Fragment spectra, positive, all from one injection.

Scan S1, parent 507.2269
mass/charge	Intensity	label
70.0650	37	C4H8N+
120.0806	24	C8H10N+
181.0970	35	C9H13N2O2+
227.1179	30	C14H15N2O+
245.0957	14
254.1294	12
263.1380	15	C14H19N2O3+
282.1591	5	C17H20N3O+
300.1714	9
328.1654	26
392.1628	20	C19H26N3O4S+
443.2291	7
507.2271	100	C24H35N4O6S+ (precursor)
ID: Likely formula C24H34N4O6S ([M+H]+, ion C24H35N4O6S+). Likely class: Polypeptides. tR 4.1 min.
Ranked candidates for C24H34N4O6S [M+H]+: 11% CS(=O)CCC(N)C(=O)N1CCCC1C(=O)NC(Cc1ccccc1)C(=O)N1CCCC1C(=O)O (in silico); 89% other

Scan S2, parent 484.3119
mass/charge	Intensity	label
70.0649	43	C4H8N+
72.0808	14	C4H10N+
86.0962	22	C5H12N+
127.0863	48	C6H11N2O+
128.0895	3
155.0810	35	C7H11N2O2+
169.1339	6	C9H17N2O+
183.1491	5	C10H19N2O+
185.1643	15	C10H21N2O+
215.1386	100	C10H19N2O3+
255.1337	3
272.1602	69	C12H22N3O4+
385.2443	5	C18H33N4O5+ (loss of C5H9NO)
484.3128	80	C23H42N5O6+ (precursor)
ID: Likely formula C23H41N5O6 ([M+H]+, ion C23H42N5O6+). Likely class: Polypeptides. tR 4.2 min.
Ranked candidates for C23H41N5O6 [M+H]+: 47% CC(C)CC(NC(=O)C(N)C(C)C)C(=O)NCC(=O)N1CCCC1C(=O)NC(C(=O)O)C(C)C; 4% CCC(C)C(NC(=O)C(N)C(C)C)C(=O)NCC(=O)N1CCCC1C(=O)NC(C(=O)O)C(C)C (in silico); 4% CCC(C)C(N)C(=O)NC(C(=O)NCC(=O)N1CCCC1C(=O)NC(C(=O)O)C(C)C)C(C)C (in silico); 45% other

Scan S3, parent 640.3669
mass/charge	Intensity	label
70.0649	21	C4H8N+
86.0963	9	C5H12N+
183.1490	44	C10H19N2O+
195.0760	7	C9H11N2O3+
212.1031	43	C9H14N3O3+
213.1054	5
219.1332	5
245.1133	5
264.1350	3
309.1566	8
316.1869	24
325.1874	11
422.2394	3
640.3669	100	C29H50N7O9+ (precursor)
ID: Likely formula C29H49N7O9 ([M+H]+, ion C29H50N7O9+). tR 4.3 min.

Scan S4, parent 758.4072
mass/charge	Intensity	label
70.0647	29	C4H8N+
169.0973	5	C8H13N2O2+
171.1121	7	C8H15N2O2+
199.1073	25	C9H15N2O3+
217.1328	40	C13H17N2O+
227.1021	63
229.1178	15
245.1275	22	C14H17N2O2+
247.1284	11
268.1658	9
326.1707	6
344.1812	97
588.3021	14
758.4073	100	C37H56N7O10+ (precursor)
ID: Likely formula C37H55N7O10 ([M+H]+, ion C37H56N7O10+). Likely class: Carboxylic acids and derivatives. tR 5.6 min.
Ranked candidates for C37H55N7O10 [M+H]+: 19% CC(NC(=O)C(N)C(C)C)C(=O)N1CCCC1C(=O)NC(Cc1ccccc1)C(=O)N1CCCC1C(=O)NC(CCC(=O)O)C(=O)NC(C(=O)O)C(C)C (in silico); 81% other

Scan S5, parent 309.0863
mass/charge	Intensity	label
104.0516	4
206.0829	29	C14H10N2+•
263.0808	100	C16H11N2O2+ (loss of CH2O2)
291.0760	31	C17H11N2O3+ (loss of H2O)
309.0859	67	C17H13N2O4+ (precursor)
ID: Likely formula C17H12N2O4 ([M+H]+, ion C17H13N2O4+). tR 6.5 min.
Ranked candidates for C17H12N2O4 [M+H]+: 40% Flazin, O=C(O)c1cc2c([nH]c3ccccc32)c(-c2ccc(CO)o2)n1; 20% Chaetominedione, O=c1[nH]c(O)c2cc3ccccc3nc2c1-c1ccc(CO)o1; 8% O=C(O)CN1C(=O)c2ccccc2N2C(=O)c3ccccc3C12; 3% O=C1OCC2=C1C(c1ccccn1)c1cc3c(cc1N2)OCO3; 29% other

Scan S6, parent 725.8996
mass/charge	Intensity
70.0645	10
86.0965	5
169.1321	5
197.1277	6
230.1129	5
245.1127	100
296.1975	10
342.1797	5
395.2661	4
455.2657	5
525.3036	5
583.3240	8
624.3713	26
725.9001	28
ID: No confident match or formula. tR 6.9 min.

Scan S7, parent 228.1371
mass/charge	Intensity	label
130.0646	3	C9H8N+ (loss of C6H10O)
144.0801	17	C10H10N+ (loss of C5H8O)
157.0748	1
173.0827	50	C11H11NO+•
184.0748	20	C12H10NO+ (loss of C3H8)
186.0904	4	C12H12NO+ (loss of C3H6)
198.0903	11	C13H12NO+ (loss of C2H6)
212.1066	2	C14H14NO+ (loss of CH4)
228.1374	100	C15H18NO+ (precursor)
ID: Level 3: related to the [M+H]+ ion of Leptomerine, CCCc1cc(=O)c2ccccc2n1C, with +C2H2 (+26.0157 Da). (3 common, 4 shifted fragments) So [M+H]+ of C15H17NO. Most simply C2H2 more (two carbons and a double bond), position undetermined. The formula is firmer than the structure. tR 7.3 min.

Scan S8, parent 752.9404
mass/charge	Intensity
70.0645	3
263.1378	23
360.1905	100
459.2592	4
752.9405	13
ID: Unassigned. tR 7.4 min.

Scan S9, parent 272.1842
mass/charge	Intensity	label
74.0598	6
84.0437	5	C4H6NO+
102.0542	100	C4H8NO2+ (piece *NC1CCOC1=O)
135.1163	8	C10H15+
153.1264	12	C10H17O+
254.1740	9	C14H24NO3+ (loss of H2O)
ID: Neutral formula C14H25NO4 ([M+H]+); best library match 3-hydroxy-C10-homoserine lactone, SMILES CCCCCCCC(O)CC(=O)NC1CCOC1=O. No standard was run, so an isomer is possible. Class: Carboxylic acids and derivatives. tR 7.7 min.

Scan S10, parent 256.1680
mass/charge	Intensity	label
88.0209	4
144.0802	14	C10H10N+
173.0830	71	C11H11NO+•
186.0908	10	C12H12NO+ (loss of C5H10)
198.0911	11	C13H12NO+ (loss of C4H10)
212.1070	6	C14H14NO+ (loss of C3H8)
256.1692	100	C17H22NO+ (precursor)
ID: The ion is C17H22NO+. Likely class: Quinolines and derivatives. tR 8.8 min.

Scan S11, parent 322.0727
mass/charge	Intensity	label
143.0598	100	C9H7N2+
161.0705	40	C9H9N2O+
171.0540	5	C10H7N2O+
322.0736	55	C18H13ClN3O+ (precursor)
ID: Likely formula C18H12ClN3O ([M+H]+, ion C18H13ClN3O+). tR 8.9 min.

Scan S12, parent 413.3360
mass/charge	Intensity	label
70.0643	24	C4H8N+
91.0536	4
107.0847	5	C8H11+
115.0857	44	C5H11N2O+
119.0847	100	C9H11+
135.0800	6	C9H11O+
395.3268	13	C23H43N2O3+ (loss of H2O)
413.3369	30	C23H45N2O4+ (precursor)
ID: Likely formula C23H44N2O4 ([M+H]+, ion C23H45N2O4+). tR 10.7 min.

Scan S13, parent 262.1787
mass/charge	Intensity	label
92.0490	14	C6H6N+
94.0650	3
106.0649	4	C7H8N+
118.0648	4
120.0440	100	C7H6NO+
130.0651	6	C9H8N+
136.0752	2
146.0598	8	C9H8NO+
156.0804	4
160.0757	3
168.0805	3
200.1437	2
226.1585	7	C16H20N+ (loss of 2 H2O)
244.1697	21	C16H22NO+ (loss of H2O)
ID: The ion is C16H24NO2+. tR 10.9 min.

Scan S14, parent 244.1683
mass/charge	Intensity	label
92.0492	21	C6H6N+
106.0651	7	C7H8N+
120.0439	100	C7H6NO+
130.0647	10	C9H8N+
146.0596	10	C9H8NO+ (loss of C7H14)
154.0722	5
160.0750	5	C10H10NO+ (loss of C6H12)
170.0956	5	C12H12N+ (loss of C4H10O)
226.1589	16	C16H20N+ (loss of H2O)
244.1692	36	C16H22NO+ (precursor)
ID: The ion is C16H22NO+. May be an in-source fragment of S13. tR 10.9 min.

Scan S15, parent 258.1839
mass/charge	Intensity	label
92.0492	15	C6H6N+
106.0646	18	C7H8N+
120.0439	100	C7H6NO+
130.0648	21	C9H8N+
144.0805	19	C10H10N+
160.0758	35	C10H10NO+ (loss of C7H14)
168.0810	10
170.0954	10	C12H12N+ (loss of C5H12O)
174.0898	10	C11H12NO+ (loss of C6H12)
182.0964	10
200.1433	9	C14H18N+ (loss of C3H6O)
240.1747	36	C17H22N+ (loss of H2O)
256.1698	15
258.1850	94	C17H24NO+ (precursor)
ID: The ion is C17H24NO+. tR 11.6 min.

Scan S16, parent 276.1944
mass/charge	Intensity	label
92.0492	11	C6H6N+
94.0647	8	C6H8N+
106.0646	6	C7H8N+
120.0439	100	C7H6NO+
121.0471	8
130.0647	10	C9H8N+
132.0803	14	C9H10N+
144.0805	7	C10H10N+
150.0910	8	C9H12NO+
160.0751	14	C10H10NO+
170.0959	7
182.0959	5
240.1745	12	C17H22N+ (loss of 2 H2O)
258.1847	25	C17H24NO+ (loss of H2O)
ID: Likely formula C17H25NO2 ([M+H]+, ion C17H26NO2+). tR 11.6 min.

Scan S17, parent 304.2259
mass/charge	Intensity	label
92.0493	9	C6H6N+
94.0649	8	C6H8N+
106.0646	5	C7H8N+
120.0437	100	C7H6NO+
132.0802	13	C9H10N+
144.0802	5	C10H10N+
150.0905	7	C9H12NO+
160.0751	13	C10H10NO+
170.0954	4
174.0905	2
184.1110	3
228.1742	2
268.2049	7	C19H26N+ (loss of 2 H2O)
286.2162	20	C19H28NO+ (loss of H2O)
ID: The ion is C19H30NO2+. Likely class: Organooxygen compounds. tR 13.1 min.

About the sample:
Sample origin: Burkholderia ambifaria
Instrument: impact II
Medium: LB
Strain: HI4274
Extract: solid-phase extraction
Time: 48 h
Title: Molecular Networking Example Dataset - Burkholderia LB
